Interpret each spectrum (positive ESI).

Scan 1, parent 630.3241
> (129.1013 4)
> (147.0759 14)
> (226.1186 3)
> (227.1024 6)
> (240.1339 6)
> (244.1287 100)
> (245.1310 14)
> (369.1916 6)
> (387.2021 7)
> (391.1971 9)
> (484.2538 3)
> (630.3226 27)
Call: Ion C30H44N7O8+, likely [M+H]+ of C30H43N7O8; structure open. Retention time: 3.0 min.
Fragment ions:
147.0759 = C5H11N2O3+
240.1339 = C11H18N3O3+
630.3226 = precursor
Structure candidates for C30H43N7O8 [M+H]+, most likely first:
NCCCCC(NC(=O)C1CCC(=O)N1)C(=O)NC(Cc1ccccc1)C(=O)N1CCCC1C(=O)NC(CCC(N)=O)C(=O)O (in silico): 23%
something else: 77%

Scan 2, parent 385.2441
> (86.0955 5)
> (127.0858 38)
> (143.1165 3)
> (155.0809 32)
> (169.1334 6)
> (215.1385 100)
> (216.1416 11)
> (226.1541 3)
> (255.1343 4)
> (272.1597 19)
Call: Ion C18H33N4O5+, likely [M+H]+ of C18H32N4O5; structure open. Retention time: 2.9 min.
Fragment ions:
86.0955 = C5H12N+
127.0858 = C6H11N2O+
155.0809 = C7H11N2O2+
169.1334 = C9H17N2O+
215.1385 = C10H19N2O3+
272.1597 = C12H22N3O4+
Structure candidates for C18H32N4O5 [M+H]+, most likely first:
CCC(C)C(N)C(=O)NCC(=O)N1CCCC1C(=O)NC(C(=O)O)C(C)C (in silico): 11%
CC(C)CC(N)C(=O)NCC(=O)N1CCCC1C(=O)NC(C(=O)O)C(C)C (in silico): 11%
something else: 78%

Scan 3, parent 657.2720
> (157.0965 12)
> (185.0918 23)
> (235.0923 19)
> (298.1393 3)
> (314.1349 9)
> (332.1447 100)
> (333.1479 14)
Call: Ion formula C27H41N6O13+; adduct and structure open. Retention time: 2.8 min.
Fragment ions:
157.0965 = C7H13N2O2+
185.0918 = C8H13N2O3+

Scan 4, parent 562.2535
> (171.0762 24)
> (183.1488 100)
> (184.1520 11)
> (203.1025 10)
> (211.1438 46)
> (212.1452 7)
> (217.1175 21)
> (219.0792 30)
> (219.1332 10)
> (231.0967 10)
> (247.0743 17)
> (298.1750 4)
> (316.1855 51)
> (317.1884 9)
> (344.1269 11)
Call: Ion C23H40N5O9S+, likely [M+H]+ of C23H39N5O9S; structure open. Retention time: 2.9 min.
Fragment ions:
171.0762 = C7H11N2O3+
183.1488 = C10H19N2O+
203.1025 = C8H15N2O4+
211.1438 = C11H19N2O2+
217.1175 = C9H17N2O4+
219.1332 = C9H19N2O4+
231.0967 = C9H15N2O5+
298.1750 = C14H24N3O4+
316.1855 = C14H26N3O5+
344.1269 = C14H22N3O5S+
Structure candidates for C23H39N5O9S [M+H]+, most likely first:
CCC(C)C(NC(=O)C1CCCN1C(=O)C(CCSC)NC(=O)C(N)CC(=O)O)C(=O)NC(CO)C(=O)O (in silico): 11%
CSCCC(NC(=O)C(N)CC(=O)O)C(=O)N1CCCC1C(=O)NC(CC(C)C)C(=O)NC(CO)C(=O)O (in silico): 6%
something else: 83%

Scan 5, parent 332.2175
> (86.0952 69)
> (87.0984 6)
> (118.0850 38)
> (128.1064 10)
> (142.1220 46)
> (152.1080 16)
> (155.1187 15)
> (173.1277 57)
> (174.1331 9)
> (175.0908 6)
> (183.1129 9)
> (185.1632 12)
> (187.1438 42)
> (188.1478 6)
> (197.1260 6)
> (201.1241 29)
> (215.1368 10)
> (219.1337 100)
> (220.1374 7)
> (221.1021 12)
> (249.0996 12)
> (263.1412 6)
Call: Ion C15H30N3O5+, likely [M+H]+ of C15H29N3O5; structure open. Retention time: 2.6 min.
Fragment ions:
86.0952 = C5H12N+
118.0850 = C5H12NO2+
128.1064 = C7H14NO+
142.1220 = C8H16NO+
173.1277 = C8H17N2O2+
183.1129 = C9H15N2O2+
185.1632 = C10H21N2O+
187.1438 = C9H19N2O2+
197.1260 = C10H17N2O2+
201.1241 = C9H17N2O3+
215.1368 = C10H19N2O3+
219.1337 = C9H19N2O4+
Structure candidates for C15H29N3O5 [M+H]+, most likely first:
Ile-Thr-Val, CCC(C)C(N)C(=O)NC(C(=O)NC(C(=O)O)C(C)C)C(C)O: 27%
Leu-Thr-Val, CC(C)CC(N)C(=O)NC(C(=O)NC(C(=O)O)C(C)C)C(C)O: 18%
something else: 55%

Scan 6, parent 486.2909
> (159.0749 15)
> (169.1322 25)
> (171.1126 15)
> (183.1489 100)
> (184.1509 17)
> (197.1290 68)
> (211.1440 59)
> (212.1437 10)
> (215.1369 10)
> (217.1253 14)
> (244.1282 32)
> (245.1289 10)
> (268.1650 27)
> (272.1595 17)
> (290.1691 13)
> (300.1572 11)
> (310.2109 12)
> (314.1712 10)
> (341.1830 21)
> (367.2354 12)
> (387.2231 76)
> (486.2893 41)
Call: Ion C22H40N5O7+, likely [M+H]+ of C22H39N5O7; structure open. Retention time: 2.5 min.
Fragment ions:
159.0749 = C6H11N2O3+
169.1322 = C9H17N2O+
171.1126 = C8H15N2O2+
183.1489 = C10H19N2O+
197.1290 = C10H17N2O2+
211.1440 = C11H19N2O2+
212.1437 = C15H18N+
215.1369 = C10H19N2O3+
244.1282 = C10H18N3O4+
268.1650 = C13H22N3O3+
272.1595 = C12H22N3O4+
290.1691 = C12H24N3O5+
310.2109 = C16H28N3O3+
387.2231 = C17H31N4O6+
486.2893 = precursor

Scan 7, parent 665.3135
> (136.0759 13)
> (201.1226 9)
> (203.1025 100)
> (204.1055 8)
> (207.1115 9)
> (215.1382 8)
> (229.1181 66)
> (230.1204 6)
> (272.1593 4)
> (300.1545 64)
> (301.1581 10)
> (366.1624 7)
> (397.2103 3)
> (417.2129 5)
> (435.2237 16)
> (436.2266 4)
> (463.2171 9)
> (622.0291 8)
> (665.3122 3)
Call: Ion C30H45N6O11+, likely [M+H]+ of C30H44N6O11; structure open. Retention time: 2.9 min.
Fragment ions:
136.0759 = C8H10NO+
201.1226 = C9H17N2O3+
207.1115 = C11H15N2O2+
215.1382 = C10H19N2O3+
300.1545 = C13H22N3O5+
665.3122 = precursor
Structure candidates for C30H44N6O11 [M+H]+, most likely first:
CC(C)CC(N)C(=O)NC(CC(=O)O)C(=O)NC(C)C(=O)NC(Cc1ccc(O)cc1)C(=O)N1CCCC1C(=O)NC(CO)C(=O)O (in silico): 17%
something else: 83%

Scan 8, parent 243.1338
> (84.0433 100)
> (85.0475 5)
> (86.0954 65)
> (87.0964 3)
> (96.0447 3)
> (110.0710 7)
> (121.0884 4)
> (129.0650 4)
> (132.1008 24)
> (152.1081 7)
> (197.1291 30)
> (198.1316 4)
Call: Level 3: related to the [M+H]+ ion of Pyroglutamylvaline, CC(C)C(NC(=O)C1CCC(=O)N1)C(=O)O, with +CH2 (+14.0157 Da). Likely C11H18N2O4, observed as [M+H]+. The formula is firmer than the structure. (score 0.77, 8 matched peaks). Retention time: 2.6 min.
Fragment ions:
84.0433 = C4H6NO+
86.0954 = C5H12N+
129.0650 = C5H9N2O2+
132.1008 = C6H14NO2+
197.1291 = C10H17N2O2+

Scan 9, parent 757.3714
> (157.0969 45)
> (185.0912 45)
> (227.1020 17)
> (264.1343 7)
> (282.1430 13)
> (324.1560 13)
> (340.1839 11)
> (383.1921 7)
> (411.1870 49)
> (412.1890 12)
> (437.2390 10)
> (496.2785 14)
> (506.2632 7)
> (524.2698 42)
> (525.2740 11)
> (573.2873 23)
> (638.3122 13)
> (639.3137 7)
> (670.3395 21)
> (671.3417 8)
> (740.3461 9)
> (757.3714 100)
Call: Ion C32H53N8O13+, likely [M+H]+ of C32H52N8O13; structure open. Class: Polypeptides. Retention time: 2.8 min.
Fragment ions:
157.0969 = C7H13N2O2+
185.0912 = C8H13N2O3+
638.3122 = C28H44N7O10+
670.3395 = C29H48N7O11+
740.3461 = C32H50N7O13+
757.3714 = precursor

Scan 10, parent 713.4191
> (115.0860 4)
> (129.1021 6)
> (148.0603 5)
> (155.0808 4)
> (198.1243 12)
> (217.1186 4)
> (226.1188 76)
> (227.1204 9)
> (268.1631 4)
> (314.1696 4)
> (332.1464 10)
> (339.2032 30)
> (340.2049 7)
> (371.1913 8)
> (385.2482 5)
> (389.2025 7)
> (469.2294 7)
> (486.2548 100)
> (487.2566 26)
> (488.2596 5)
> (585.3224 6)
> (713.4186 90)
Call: Ion formula C32H57N8O10+; adduct and structure open. Class: Carboxylic acids and derivatives. Retention time: 2.8 min.
Fragment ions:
115.0860 = C5H11N2O+
129.1021 = C6H13N2O+
469.2294 = C21H33N4O8+
486.2548 = C21H36N5O8+
713.4186 = precursor

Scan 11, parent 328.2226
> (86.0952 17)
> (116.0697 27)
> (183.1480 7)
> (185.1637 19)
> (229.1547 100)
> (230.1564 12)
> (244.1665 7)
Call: Ion C16H30N3O4+, likely [M+H]+ of C16H29N3O4; structure open. Retention time: 2.5 min.
Fragment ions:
86.0952 = C5H12N+
116.0697 = C5H10NO2+
183.1480 = C10H19N2O+
185.1637 = C10H21N2O+
229.1547 = C11H21N2O3+
Structure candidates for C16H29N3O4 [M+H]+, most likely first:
Val-Leu-Pro, CC(C)CC(NC(=O)C(N)C(C)C)C(=O)N1CCCC1C(=O)O: 30%
Val-Ile-Pro, CCC(C)C(NC(=O)C(N)C(C)C)C(=O)N1CCCC1C(=O)O: 11%
Diprotin B, CC(C)CC(NC(=O)C1CCCN1C(=O)C(N)C(C)C)C(=O)O: 6%
Leu-Val-Pro, CC(C)CC(N)C(=O)NC(C(=O)N1CCCC1C(=O)O)C(C)C: 3%
CCC(C)C(NC(=O)C1CCCN1C(=O)C(N)C(C)C)C(=O)O: 3%
something else: 47%

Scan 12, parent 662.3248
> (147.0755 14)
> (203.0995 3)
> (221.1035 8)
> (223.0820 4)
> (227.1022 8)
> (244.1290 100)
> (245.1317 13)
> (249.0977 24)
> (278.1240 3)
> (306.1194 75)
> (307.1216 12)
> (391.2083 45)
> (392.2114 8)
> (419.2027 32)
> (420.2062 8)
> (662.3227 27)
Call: Ion C29H44N9O9+, likely [M+H]+ of C29H43N9O9; structure open. Class: Polypeptides. Retention time: 2.7 min.
Fragment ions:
147.0755 = C5H11N2O3+
662.3227 = precursor
Structure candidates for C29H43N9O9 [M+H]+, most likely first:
CC(C)CC(NC(=O)CNC(=O)C(Cc1cnc[nH]1)NC(=O)C1CCC(=O)N1)C(=O)N1CCCC1C(=O)NC(CCC(N)=O)C(=O)O (in silico): 12%
CCC(C)C(NC(=O)CNC(=O)C(Cc1cnc[nH]1)NC(=O)C1CCC(=O)N1)C(=O)N1CCCC1C(=O)NC(CCC(N)=O)C(=O)O (in silico): 9%
something else: 79%

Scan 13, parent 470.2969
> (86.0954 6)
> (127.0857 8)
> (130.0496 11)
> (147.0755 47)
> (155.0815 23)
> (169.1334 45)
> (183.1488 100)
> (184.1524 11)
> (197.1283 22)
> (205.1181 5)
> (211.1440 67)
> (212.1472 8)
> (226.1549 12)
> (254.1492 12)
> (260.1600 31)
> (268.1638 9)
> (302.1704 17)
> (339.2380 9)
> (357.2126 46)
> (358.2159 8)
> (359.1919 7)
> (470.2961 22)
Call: Ion C22H40N5O6+, likely [M+H]+ of C22H39N5O6; structure open. Retention time: 2.6 min.
Fragment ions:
86.0954 = C5H12N+
127.0857 = C6H11N2O+
130.0496 = C5H8NO3+
147.0755 = C5H11N2O3+
155.0815 = C7H11N2O2+
169.1334 = C9H17N2O+
183.1488 = C10H19N2O+
197.1283 = C10H17N2O2+
205.1181 = C8H17N2O4+
211.1440 = C11H19N2O2+
226.1549 = C11H20N3O2+
254.1492 = C12H20N3O3+
260.1600 = C11H22N3O4+
268.1638 = C13H22N3O3+
302.1704 = C13H24N3O5+
339.2380 = C17H31N4O3+
470.2961 = precursor

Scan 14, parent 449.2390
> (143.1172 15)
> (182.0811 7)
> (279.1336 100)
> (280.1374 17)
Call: Ion C22H33N4O6+, likely [M+H]+ of C22H32N4O6; structure open. Retention time: 2.8 min.
Fragment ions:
143.1172 = C7H15N2O+
182.0811 = C9H12NO3+
279.1336 = C14H19N2O4+
Structure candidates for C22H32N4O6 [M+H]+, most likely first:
CC(N)C(=O)NC(C(=O)N1CCCC1C(=O)NC(Cc1ccc(O)cc1)C(=O)O)C(C)C (in silico): 5%
CCC(C)C(NC(=O)CN)C(=O)N1CCCC1C(=O)NC(Cc1ccc(O)cc1)C(=O)O (in silico): 5%
something else: 90%

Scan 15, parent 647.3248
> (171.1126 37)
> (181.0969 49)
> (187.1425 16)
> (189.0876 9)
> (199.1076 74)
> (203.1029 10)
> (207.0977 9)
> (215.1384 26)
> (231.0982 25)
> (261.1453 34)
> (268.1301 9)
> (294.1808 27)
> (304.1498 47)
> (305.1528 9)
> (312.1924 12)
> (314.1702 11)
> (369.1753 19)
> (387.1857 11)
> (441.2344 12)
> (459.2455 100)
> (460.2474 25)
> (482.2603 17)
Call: Ion C27H47N6O12+, likely [M+H]+ of C27H46N6O12; structure open. Retention time: 2.5 min.
Fragment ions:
171.1126 = C8H15N2O2+
181.0969 = C9H13N2O2+
187.1425 = C9H19N2O2+
199.1076 = C9H15N2O3+
215.1384 = C10H19N2O3+
294.1808 = C15H24N3O3+
304.1498 = C12H22N3O6+
314.1702 = C14H24N3O5+

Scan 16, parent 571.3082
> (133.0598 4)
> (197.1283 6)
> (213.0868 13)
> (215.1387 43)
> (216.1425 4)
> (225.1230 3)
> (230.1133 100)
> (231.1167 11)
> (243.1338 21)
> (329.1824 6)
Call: Ion C25H43N6O9+, likely [M+H]+ of C25H42N6O9; structure open. Retention time: 2.6 min.
Fragment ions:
133.0598 = C4H9N2O3+
197.1283 = C10H17N2O2+
215.1387 = C10H19N2O3+
230.1133 = C9H16N3O4+
Structure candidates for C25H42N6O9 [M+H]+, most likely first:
CCC(C)C(NC(=O)C(N)CCC(=O)O)C(=O)NC(C(=O)N1CCCC1C(=O)NC(CC(N)=O)C(=O)O)C(C)C: 49%
something else: 51%

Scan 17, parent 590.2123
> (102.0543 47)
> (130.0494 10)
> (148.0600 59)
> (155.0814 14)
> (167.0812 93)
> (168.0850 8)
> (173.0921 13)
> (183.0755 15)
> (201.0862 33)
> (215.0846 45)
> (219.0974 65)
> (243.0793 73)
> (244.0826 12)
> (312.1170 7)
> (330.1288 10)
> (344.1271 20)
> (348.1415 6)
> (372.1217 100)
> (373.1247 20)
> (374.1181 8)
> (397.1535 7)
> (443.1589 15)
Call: Ion C23H36N5O11S+, likely [M+H]+ of C23H35N5O11S; structure open. Class: Polypeptides. Retention time: 2.4 min.
Fragment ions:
102.0543 = C4H8NO2+
130.0494 = C5H8NO3+
155.0814 = C7H11N2O2+
167.0812 = C8H11N2O2+
173.0921 = C7H13N2O3+
183.0755 = C8H11N2O3+
201.0862 = C8H13N2O4+
219.0974 = C8H15N2O5+
Structure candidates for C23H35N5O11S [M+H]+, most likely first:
CSCCC(NC(=O)C1CCC(=O)N1)C(=O)NC(CCC(=O)O)C(=O)NC(C)C(=O)NC(CCC(=O)O)C(=O)O (in silico): 23%
something else: 77%

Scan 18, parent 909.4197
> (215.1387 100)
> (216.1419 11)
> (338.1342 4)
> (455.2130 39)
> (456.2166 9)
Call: Ion formula C40H61N8O16+; adduct and structure open. Retention time: 2.5 min.
Fragment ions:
215.1387 = C10H19N2O3+
Structure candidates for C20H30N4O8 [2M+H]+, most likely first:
CC(C)C(NC(=O)C1CCCN1C(=O)C(CCC(=O)O)NC(=O)C1CCC(=O)N1)C(=O)O (in silico): 21%
something else: 79%

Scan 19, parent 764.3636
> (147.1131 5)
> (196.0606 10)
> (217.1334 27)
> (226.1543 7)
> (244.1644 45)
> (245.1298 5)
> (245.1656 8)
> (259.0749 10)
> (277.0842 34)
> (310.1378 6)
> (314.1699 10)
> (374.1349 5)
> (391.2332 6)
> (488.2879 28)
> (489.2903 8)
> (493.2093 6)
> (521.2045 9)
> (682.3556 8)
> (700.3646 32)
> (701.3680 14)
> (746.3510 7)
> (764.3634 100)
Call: Ion C35H54N7O10S+, likely [M+H]+ of C35H53N7O10S; structure open. Retention time: 2.6 min.
Fragment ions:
147.1131 = C6H15N2O2+
217.1334 = C13H17N2O+
226.1543 = C11H20N3O2+
244.1644 = C11H22N3O3+
521.2045 = C24H33N4O7S+
746.3510 = C35H52N7O9S+

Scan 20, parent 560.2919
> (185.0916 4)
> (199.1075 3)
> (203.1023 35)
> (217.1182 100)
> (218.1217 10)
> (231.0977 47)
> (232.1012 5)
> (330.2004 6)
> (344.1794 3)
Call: Ion C24H42N5O10+, likely [M+H]+ of C24H41N5O10; structure open. Retention time: 2.7 min.
Fragment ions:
185.0916 = C8H13N2O3+
203.1023 = C8H15N2O4+
217.1182 = C9H17N2O4+
231.0977 = C9H15N2O5+
330.2004 = C15H28N3O5+
Structure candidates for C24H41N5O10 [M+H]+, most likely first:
CCC(C)C(NC(=O)C(CCC(=O)O)NC(=O)C(N)C(C)O)C(=O)N1CCCC1C(=O)NC(C(=O)O)C(C)O (in silico): 12%
CC(C)CC(NC(=O)C(CCC(=O)O)NC(=O)C(N)C(C)O)C(=O)N1CCCC1C(=O)NC(C(=O)O)C(C)O (in silico): 7%
something else: 81%

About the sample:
Organism: Staphylococcus aureus
Mass spectrometer: impact
Method: positive polarity, MS2
Strain: LAC
Medium: CA-MHB
Time: 3.5 h
Dataset: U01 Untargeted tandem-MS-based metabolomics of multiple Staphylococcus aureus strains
